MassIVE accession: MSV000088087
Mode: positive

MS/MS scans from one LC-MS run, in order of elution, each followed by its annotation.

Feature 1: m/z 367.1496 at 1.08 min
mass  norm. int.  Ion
72.0811  20  C4H10N+
84.0809  19  C5H10N+
120.0810  20  C8H10N+
144.0811  24  C10H10N+
156.0808  19  C11H10N+
159.1129  100  C7H15N2O2+
187.1082  23  C8H15N2O3+
188.0711  25  C11H10NO2+
202.0868  23  C12H12NO2+
229.0972  38  C13H13N2O2+
230.0814  54  C13H12NO3+
247.1078  34  C13H15N2O3+
258.1125  19  C15H16NO3+
367.1495  20  C17H23N2O7+ (precursor)
Annotation: Likely formula C17H22N2O7 ([M+H]+, ion C17H23N2O7+). (p = 0.97).
Ranked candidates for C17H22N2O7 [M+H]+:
1-beta-D-Glucopyranosyl-L-tryptophan, NC(Cc1cn(C2OC(CO)C(O)C(O)C2O)c2ccccc12)C(=O)O 0.08
Tryptophan 2-C-mannoside, NC(Cc1c(C2OC(CO)C(O)C(O)C2O)[nH]c2ccccc12)C(=O)O 0.05
not listed 0.87

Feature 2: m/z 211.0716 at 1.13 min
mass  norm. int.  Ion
70.0655  12  C4H8N+
84.0809  8
86.0966  7
88.0758  11
111.0919  4  C6H11N2+
120.0811  4  C8H10N+
136.0761  5  C8H10NO+
169.0609  41  C7H9N2O3+
194.0453  7  C9H8NO4+
196.1339  5
197.0563  100  C8H9N2O4+
198.0595  10
211.0717  5  C9H11N2O4+ (precursor)
Annotation: Likely formula C9H10N2O4 ([M+H]+, ion C9H11N2O4+). (p = 0.94)

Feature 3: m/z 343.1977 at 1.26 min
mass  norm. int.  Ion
70.0655  100  C4H8N+
72.0811  15  C4H10N+
84.0809  21  C5H10N+
86.0966  35  C5H12N+
87.0555  8  C3H7N2O+
129.1025  10  C6H13N2O+
136.0761  34  C8H10NO+
155.0818  20  C7H11N2O2+
184.1085  8  C8H14N3O2+
185.0925  9  C8H13N2O3+
229.1549  47  C11H21N2O3+
267.1342  24  C13H19N2O4+
309.1448  31
326.1714  13  C15H24N3O5+
Annotation: Likely formula C15H26N4O5 ([M+H]+, ion C15H27N4O5+). (p = 0.97)

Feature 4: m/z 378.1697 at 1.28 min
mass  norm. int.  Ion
70.0655  17  C4H8N+
72.0811  100  C4H10N+
84.0809  14  C5H10N+
102.0552  17  C4H8NO2+
104.0528  7  C4H10NS+
120.0811  8  C8H10N+
122.0715  13  C6H8N3+
150.0585  17  C5H12NO2S+
167.0817  10  C8H11N2O2+
183.1131  8  C9H15N2O2+
201.1239  75  C9H17N2O3+
229.1183  47  C10H17N2O4+
261.0907  21  C10H17N2O4S+
265.1120  10
Annotation: Likely formula C15H27N3O6S ([M+H]+, ion C15H28N3O6S+). Class: Polypeptides. (p = 0.98).
Ranked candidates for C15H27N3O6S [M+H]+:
Val-Glu-Met, CSCCC(NC(=O)C(CCC(=O)O)NC(=O)C(N)C(C)C)C(=O)O 0.50
not listed 0.50

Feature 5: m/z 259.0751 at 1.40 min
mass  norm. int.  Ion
70.0655  13  C4H8N+
72.0811  12  C4H10N+
80.0497  7  C5H6N+
84.0809  14  C5H10N+
86.0965  17  C5H12N+
129.1027  11  C6H13N2O+
142.0324  100  C6H8NOS+
143.0359  8
170.0272  10  C7H8NO2S+
188.0711  9
214.0618  17
232.0718  54
241.0641  27  C10H13N2O3S+
259.0759  10  C10H15N2O4S+ (precursor)
Annotation: Composition C10H15N2O4S+; not identified further. Class: Carboxylic acids and derivatives. (p = 0.99)

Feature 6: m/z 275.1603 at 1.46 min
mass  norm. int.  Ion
70.0655  10  C4H8N+
72.0811  100  C4H10N+
84.0445  19  C4H6NO+
86.0966  12  C5H12N+
102.0550  12  C4H8NO2+
120.0810  16  C8H10N+
129.1025  7  C6H13N2O+
136.0758  5  C8H10NO+
158.0813  67  C7H12NO3+
176.0920  97  C7H14NO4+
177.0959  10
186.0914  9  C12H12NO+
231.1133  10
275.1606  16  C12H23N2O5+ (precursor)
Annotation: Likely formula C12H22N2O5 ([M+H]+, ion C12H23N2O5+). Class: Carboxylic acids and derivatives. (p = 0.95).
Ranked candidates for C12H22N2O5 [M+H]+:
CCOC(=O)C(CCC(=O)O)NC(=O)C(N)C(C)C (in silico) 0.20
not listed 0.80

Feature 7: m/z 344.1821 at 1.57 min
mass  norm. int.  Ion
70.0654  98  C4H8N+
72.0810  11  C4H10N+
84.0808  11  C5H10N+
86.0965  100  C5H12N+
167.0817  13  C8H11N2O2+
185.0924  42  C8H13N2O3+
199.1812  25  C11H23N2O+
213.0873  18  C9H13N2O4+
215.1390  9  C10H19N2O3+
229.1547  37  C11H21N2O3+
247.1111  15
267.1344  10  C13H19N2O4+
309.1442  11  C15H21N2O5+
344.1821  7  C15H26N3O6+ (precursor)
Annotation: Likely formula C15H25N3O6 ([M+H]+, ion C15H26N3O6+). (p = 0.96)

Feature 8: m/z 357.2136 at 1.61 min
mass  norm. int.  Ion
70.0654  100  C4H8N+
71.0688  6
72.0811  5  C4H10N+
84.0445  8  C4H6NO+
84.0809  13  C5H10N+
86.0965  43  C5H12N+
90.9768  5
116.0709  6  C5H10NO2+
132.1023  29  C6H14NO2+
143.1182  8  C7H15N2O+
181.0975  25  C9H13N2O2+
187.1081  52  C8H15N2O3+
209.0923  24  C10H13N2O3+
229.1549  10  C11H21N2O3+
Annotation: Likely formula C16H28N4O5 ([M+H]+, ion C16H29N4O5+). Class: Polypeptides. (p = 0.98)

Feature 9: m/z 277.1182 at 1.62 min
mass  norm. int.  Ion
70.0655  24  C4H8N+
84.0809  18  C5H10N+
86.0965  45  C5H12N+
144.0809  30  C10H10N+
149.0236  29  C8H5O3+
186.0916  98  C12H12NO+
187.0954  27
188.0708  24  C11H10NO2+
229.0974  21  C13H13N2O2+
230.0815  56  C13H12NO3+
231.1129  26  C13H15N2O2+
247.1078  27  C13H15N2O3+
260.0916  20  C14H14NO4+
277.1185  100  C14H17N2O4+ (precursor)
Annotation: Likely formula C14H16N2O4 ([M+H]+, ion C14H17N2O4+). (p = 0.81)

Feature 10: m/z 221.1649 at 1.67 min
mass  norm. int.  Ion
84.0808  18  C5H10N+
86.0965  100  C5H12N+
90.9767  65
91.0542  26  C7H7+
103.1232  7  C5H15N2+
120.0810  78  C8H10N+
129.1025  16  C6H13N2O+
130.0866  10
163.0385  7
163.1229  12  C10H15N2+
178.1228  10  C11H16NO+
194.0566  6
204.1385  34  C13H18NO+
221.1649  68  C13H21N2O+ (precursor)
Annotation: Likely formula C13H20N2O ([M+H]+, ion C13H21N2O+). Class: Benzene and substituted derivatives. (p = 0.93).
Ranked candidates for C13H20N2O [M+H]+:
N-(5-aminopentyl)-2-phenylacetamide, NCCCCCNC(=O)Cc1ccccc1 (in silico) 0.20
not listed 0.80

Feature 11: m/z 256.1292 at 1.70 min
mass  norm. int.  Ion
70.0655  100  C4H8N+
71.0688  6
139.0870  12  C7H11N2O+
211.1082  22  C10H15N2O3+
256.1294  30  C11H18N3O4+ (precursor)
Annotation: Composition C11H18N3O4+; not identified further. (p = 0.90)

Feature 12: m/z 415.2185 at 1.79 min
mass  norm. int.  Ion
70.0655  100  C4H8N+
71.0859  7  C5H11+
72.0811  16  C4H10N+
84.0809  10  C5H10N+
86.0965  28  C5H12N+
111.0443  8  C6H7O2+
124.0396  7  C6H6NO2+
129.0549  10  C6H9O3+
130.0865  6  C6H12NO2+
141.0661  10  C6H9N2O2+
183.1502  8  C10H19N2O+
229.1547  88  C11H21N2O3+
230.1582  8
245.1137  19  C10H17N2O5+
Annotation: Likely formula C18H30N4O7 ([M+H]+, ion C18H31N4O7+). (p = 0.96)

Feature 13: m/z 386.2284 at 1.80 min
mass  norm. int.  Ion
70.0654  39  C4H8N+
72.0810  10  C4H10N+
84.0809  10  C5H10N+
86.0965  12  C5H12N+
95.0604  7  C5H7N2+
110.0715  60  C5H8N3+
112.0872  7  C5H10N3+
129.1026  6  C6H13N2O+
156.0771  27  C6H10N3O2+
217.1182  6  C9H17N2O4+
229.1549  24  C11H21N2O3+
340.2231  28  C17H30N3O4+
341.2258  7
386.2289  100  C18H32N3O6+ (precursor)
Annotation: Tentative composition C18H32N3O6+. (p = 0.74)

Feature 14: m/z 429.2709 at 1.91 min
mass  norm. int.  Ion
70.0655  100  C4H8N+
71.0688  5
72.0810  12  C4H10N+
84.0809  8  C5H10N+
86.0965  34  C5H12N+
112.0505  5  C4H6N3O+
129.1026  8  C6H13N2O+
185.1653  9  C10H21N2O+
199.1082  5  C9H15N2O3+
199.1814  7  C11H23N2O+
203.1033  30  C8H15N2O4+
217.1184  77  C9H17N2O4+
218.1217  6
229.1548  37  C11H21N2O3+
Annotation: Likely formula C20H36N4O6 ([M+H]+, ion C20H37N4O6+). Class: Polypeptides. (p = 0.98)

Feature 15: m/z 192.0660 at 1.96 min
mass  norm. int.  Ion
146.0603  100  C9H8NO+
147.0637  11
164.0707  16  C9H10NO2+
170.9736  5
174.0554  24  C10H8NO2+
192.0662  4  C10H10NO3+ (precursor)
Annotation: Composition C10H10NO3+; not identified further. Class: Indoles and derivatives. May be an in-source fragment. (p = 0.99)

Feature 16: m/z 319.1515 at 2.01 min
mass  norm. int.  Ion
70.0654  5  C4H8N+
72.0811  4  C4H10N+
86.0965  7  C5H12N+
159.1129  13  C7H15N2O2+
173.1286  6
231.0765  8  C12H11N2O3+
233.1396  7  C12H17N4O+
259.1190  20  C13H15N4O2+
277.1296  100  C13H17N4O3+
278.1333  14
284.1143  4  C14H14N5O2+
302.1248  57  C14H16N5O3+
303.1284  9
319.1513  77  C14H19N6O3+ (precursor)
Annotation: Tentative composition C14H19N6O3+. (p = 0.77)

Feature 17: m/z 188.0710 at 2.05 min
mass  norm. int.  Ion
100.0758  15
111.0806  5
118.0654  17  C8H8N+
125.0963  4
144.0811  26  C10H10N+
146.0603  100  C9H8NO+
147.0635  9
158.0966  27
159.0996  6
170.0603  16  C11H8NO+
170.0966  55
171.1000  10
188.0710  31  C11H10NO2+ (precursor)
Annotation: Composition C11H10NO2+; not identified further. May be an in-source fragment. (p = 0.99)

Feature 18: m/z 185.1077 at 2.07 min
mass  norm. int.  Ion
84.9598  4
126.0916  9
132.0811  6  C9H10N+
144.0811  30  C10H10N+
156.0809  25  C11H10N+
158.0965  14  C11H12N+
168.0809  100  C12H10N+
169.0842  15
170.0843  5
170.0965  11
185.1077  92  C12H13N2+ (precursor)
Annotation: Composition C12H13N2+; not identified further. (p = 0.97)

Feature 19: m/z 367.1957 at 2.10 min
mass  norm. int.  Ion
70.0654  31  C4H8N+
72.0810  14  C4H10N+
84.0809  34  C5H10N+
86.0965  29  C5H12N+
120.0810  17  C8H10N+
129.1025  13  C6H13N2O+
136.0761  9  C8H10NO+
155.0429  44  C4H8N2NaO3+
164.0706  11  C9H10NO2+
182.0819  21  C9H12NO3+
254.1113  33  C9H17N3NaO4+
268.1270  60  C10H19N3NaO4+
269.1301  8
367.1954  100  C15H28N4NaO5+ (precursor)
Annotation: Likely formula C15H28N4O5 ([M+Na]+, ion C15H28N4NaO5+). (p = 0.94)

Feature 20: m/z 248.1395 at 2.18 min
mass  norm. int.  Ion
62.0605  14  C2H8NO+
70.0655  10  C4H8N+
72.0810  6  C4H10N+
74.0603  4  C3H8NO+
84.0810  5  C5H10N+
86.0965  15  C5H12N+
120.0809  4  C8H10N+
124.0872  3  C6H10N3+
146.1179  3
160.0758  23  C10H10NO+
216.0895  9  C12H12N2O2+•
224.9277  3
231.1128  3  C13H15N2O2+
248.1394  100  C13H18N3O2+ (precursor)
Annotation: Tentative composition C13H18N3O2+. (p = 0.83)

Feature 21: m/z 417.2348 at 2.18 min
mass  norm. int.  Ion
70.0654  16  C4H8N+
72.0811  67  C4H10N+
74.0603  8  C3H8NO+
84.0809  11  C5H10N+
86.0965  100  C5H12N+
102.0551  10  C4H8NO2+
110.0715  8  C5H8N3+
116.0707  7  C5H10NO2+
132.1022  17  C6H14NO2+
143.1182  9  C7H15N2O+
201.1239  26  C9H17N2O3+
203.1392  8  C9H19N2O3+
229.1184  23  C10H17N2O4+
231.1704  8  C11H23N2O3+
Annotation: Likely formula C18H32N4O7 ([M+H]+, ion C18H33N4O7+). (p = 0.99)

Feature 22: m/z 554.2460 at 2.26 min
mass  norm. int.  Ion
60.0449  30  C2H6NO+
70.0655  41  C4H8N+
84.0809  17  C5H10N+
86.0966  100  C5H12N+
117.0661  23  C4H9N2O2+
129.1027  13  C6H13N2O+
136.0761  19  C8H10NO+
145.0611  52  C5H9N2O3+
187.1084  15  C8H15N2O3+
201.1239  17  C9H17N2O3+
260.0878  100  C9H14N3O6+
295.1650  14  C15H23N2O4+
345.1771  15
373.1711  12  C15H25N4O7+
Annotation: Likely formula C24H35N5O10 ([M+H]+, ion C24H36N5O10+). Class: Polypeptides. (p = 0.98)

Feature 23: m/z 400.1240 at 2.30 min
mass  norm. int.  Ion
70.0654  61  C4H8N+
72.0811  44  C4H10N+
84.0810  23  C5H10N+
86.0965  100  C5H12N+
134.0604  29  C8H8NO+
150.0552  51  C8H8NO2+
171.1494  17
178.0501  76  C9H8NO3+
179.0341  30  C9H7O4+
182.0450  19  C8H8NO4+
196.0610  33  C9H10NO4+
203.1393  20
220.0605  21  C11H10NO4+
238.0710  35  C11H12NO5+
Annotation: Composition C17H22NO10+; not identified further. (p = 1.00).
Ranked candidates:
CC(=O)OCC(OC(C)=O)C(OC(C)=O)C1OC(C(=O)O)=CC2OC(C)=NC21 as [M+H]+ 0.26
CC(=O)NC1C(O)C=C(C(=O)O)OC1C(OC(C)=O)C(COC(C)=O)OC(C)=O as [M+H-H2O]+ 0.13
not listed 0.61

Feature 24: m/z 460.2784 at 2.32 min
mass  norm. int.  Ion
70.0655  40  C4H8N+
72.0811  34  C4H10N+
84.0809  14  C5H10N+
86.0965  100  C5H12N+
129.1026  18  C6H13N2O+
147.0767  34  C5H11N2O3+
156.0772  18  C6H10N3O2+
173.1289  27  C8H17N2O2+
187.1083  16  C8H15N2O3+
201.1241  22  C9H17N2O3+
215.1391  25  C10H19N2O3+
231.0981  19  C9H15N2O5+
243.1338  14  C11H19N2O4+
260.1605  26  C11H22N3O4+
Annotation: Likely formula C20H37N5O7 ([M+H]+, ion C20H38N5O7+). (p = 0.96)

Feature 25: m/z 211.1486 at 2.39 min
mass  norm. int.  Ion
69.0703  7  C5H9+
81.0700  7  C6H9+
86.0965  7
105.0701  16  C8H9+
131.0859  6  C10H11+
143.0858  19  C11H11+
155.0857  100  C12H11+
156.0886  12
157.1013  16  C12H13+
169.1013  55  C13H13+
170.1045  9
183.1174  9  C14H15+
196.1251  6
211.1486  60  C16H19+ (precursor)
Annotation: Composition C16H19+; not identified further. May be an in-source fragment. (p = 0.99)

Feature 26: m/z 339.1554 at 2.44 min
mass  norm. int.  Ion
70.0654  100  C4H8N+
72.0811  30  C4H10N+
84.0809  60  C5H10N+
86.0965  90  C5H12N+
120.0810  42  C8H10N+
124.0760  55  C7H10NO+
129.1026  27  C6H13N2O+
132.1022  31  C6H14NO2+
136.0761  29  C8H10NO+
180.0659  31  C9H10NO3+
192.1023  49  C11H14NO2+
198.0764  31  C9H12NO4+
255.1342  33  C12H19N2O4+
321.1447  36  C16H21N2O5+
Annotation: Best formula C16H22N2O6 as [M+H]+; not identified further.

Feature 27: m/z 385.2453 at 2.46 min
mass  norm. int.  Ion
70.0655  100  C4H8N+
72.0811  29  C4H10N+
84.0809  12  C5H10N+
86.0965  67  C5H12N+
120.0810  38  C8H10N+
129.1025  15  C6H13N2O+
136.0761  12  C8H10NO+
143.1183  10  C7H15N2O+
171.1493  7  C9H19N2O+
177.1026  13  C10H13N2O+
182.0817  9  C9H12NO3+
215.1391  50  C10H19N2O3+
229.1548  54  C11H21N2O3+
230.1587  7
Annotation: Likely formula C18H32N4O5 ([M+H]+, ion C18H33N4O5+). Class: Polypeptides. (p = 0.98)

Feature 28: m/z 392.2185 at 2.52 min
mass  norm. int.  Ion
57.0704  11  C4H9+
70.0655  78  C4H8N+
71.0859  12  C5H11+
72.0811  22  C4H10N+
86.0966  28  C5H12N+
104.0530  11
120.0810  17  C8H10N+
136.0761  36  C8H10NO+
149.0236  100  C8H5O3+
150.0269  14
229.1548  61  C11H21N2O3+
233.1289  16  C13H17N2O2+
261.1236  10  C14H17N2O3+
392.2183  11  C20H30N3O5+ (precursor)
Annotation: Likely formula C20H29N3O5 ([M+H]+, ion C20H30N3O5+). (p = 0.97)

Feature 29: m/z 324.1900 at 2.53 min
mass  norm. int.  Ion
70.0655  12  C4H8N+
84.0809  14  C5H10N+
86.0965  31  C5H12N+
120.0810  14  C8H10N+
124.0760  36  C7H10NO+
125.0793  8
129.1026  7  C6H13N2O+
130.0654  6  C9H8N+
136.0762  6  C8H10NO+
154.0859  14  C8H12NO2+
181.0974  44  C9H13N2O2+
211.1057  69  C8H16N2NaO3+
212.1091  8
324.1896  100  C14H27N3NaO4+ (precursor)
Annotation: Likely formula C14H27N3O4 ([M+Na]+, ion C14H27N3NaO4+). (p = 0.92)

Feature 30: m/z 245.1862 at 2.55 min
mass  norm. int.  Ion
72.0811  100  C4H10N+
84.0446  4  C4H6NO+
86.0966  20  C5H12N+
124.0873  5
133.1016  6
146.1179  69  C7H16NO2+
147.1164  5  C11H15+
158.0814  8
160.1334  6  C8H18NO2+
171.1496  8
173.1288  6
193.1229  12
245.1862  9  C12H25N2O3+ (precursor)
Annotation: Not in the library, but it fragments like Valylproline (CC(C)C(N)C(=O)N1CCCC1C(=O)O) offset by +30.0470 = +C2H6. That gives C12H24N2O3 ([M+H]+). The scaffold is a hypothesis.
